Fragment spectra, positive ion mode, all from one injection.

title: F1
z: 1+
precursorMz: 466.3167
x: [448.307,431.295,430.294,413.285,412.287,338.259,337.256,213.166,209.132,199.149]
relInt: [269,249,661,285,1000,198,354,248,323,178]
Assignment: Formula C26H43NO6, ion [M+H]+. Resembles glycocholic acid (CC(CCC(=O)NCC(=O)O)C1CCC2C3C(O)CC4CC(O)CCC4(C)C3CC(O)C12C) but not peak for peak; possibly an isomer. tR 5.0 min.
Peak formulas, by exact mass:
199.149 C15H19+
209.132 C16H17+
213.166 C16H21+
337.256 C24H33O+
412.287 C26H38NO3+
430.294 C26H40NO4+
448.307 C26H42NO5+

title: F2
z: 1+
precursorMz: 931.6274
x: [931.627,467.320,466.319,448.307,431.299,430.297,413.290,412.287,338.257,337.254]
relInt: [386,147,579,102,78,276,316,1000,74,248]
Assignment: Ion formula C52H87N2O12+; adduct and structure open. Confidence 1.00. tR 5.6 min.
Peak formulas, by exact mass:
337.254 C24H33O+
412.287 C26H38NO3+
430.297 C26H40NO4+
448.307 C26H42NO5+
466.319 C26H44NO6+
931.627 precursor

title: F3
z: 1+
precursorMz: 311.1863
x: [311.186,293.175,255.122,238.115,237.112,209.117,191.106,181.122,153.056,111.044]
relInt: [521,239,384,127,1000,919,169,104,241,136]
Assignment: Best ion formula, uncertain: C17H27O5+. Confidence 0.83. tR 5.7 min.
Peak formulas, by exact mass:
111.044 C6H7O2+
153.056 C8H9O3+
181.122 C11H17O2+
191.106 C12H15O2+
209.117 C12H17O3+
237.112 C13H17O4+
255.122 C13H19O5+
293.175 C17H25O4+
311.186 precursor

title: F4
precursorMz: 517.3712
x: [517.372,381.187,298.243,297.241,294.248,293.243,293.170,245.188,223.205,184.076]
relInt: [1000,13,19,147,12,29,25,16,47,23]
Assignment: No confident match or formula. tR 8.4 min.

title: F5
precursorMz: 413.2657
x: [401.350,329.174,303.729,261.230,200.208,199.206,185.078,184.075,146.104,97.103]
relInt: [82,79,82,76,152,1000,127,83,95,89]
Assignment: Unknown. tR 8.9 min.

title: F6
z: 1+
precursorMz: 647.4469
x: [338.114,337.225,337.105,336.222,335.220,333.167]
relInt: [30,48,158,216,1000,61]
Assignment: Ion formula C36H64NaO8+; adduct and structure open. Confidence 0.98. tR 9.3 min.

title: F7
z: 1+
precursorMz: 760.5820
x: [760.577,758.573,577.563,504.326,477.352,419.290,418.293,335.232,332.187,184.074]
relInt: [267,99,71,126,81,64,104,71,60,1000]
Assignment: Lipid: PC 34:1 (C42H82NO8P, [M+H]+). Sum composition; the individual chains are not resolved. tR 9.4 min.
Peak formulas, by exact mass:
184.074 C5H15NO4P+
332.187 C19H26NO4+
335.232 C17H36O4P+
419.290 C22H44O5P+

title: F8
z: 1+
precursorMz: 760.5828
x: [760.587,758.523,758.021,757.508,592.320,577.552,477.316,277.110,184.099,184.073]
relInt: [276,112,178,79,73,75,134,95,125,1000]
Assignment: Lipid: PC 34:1 (C42H82NO8P, [M+H]+). tR 10.3 min.
Peak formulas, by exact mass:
184.073 C5H15NO4P+
760.587 precursor

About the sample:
Species: Tunicata
MS platform: Bruker Maxis qTOF
Preparation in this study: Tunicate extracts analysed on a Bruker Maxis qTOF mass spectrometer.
Setting: South Africa marine collection
Method: Bruker Maxis qTOF
Material: tunicate extract
Project: South African Tunicate Collection
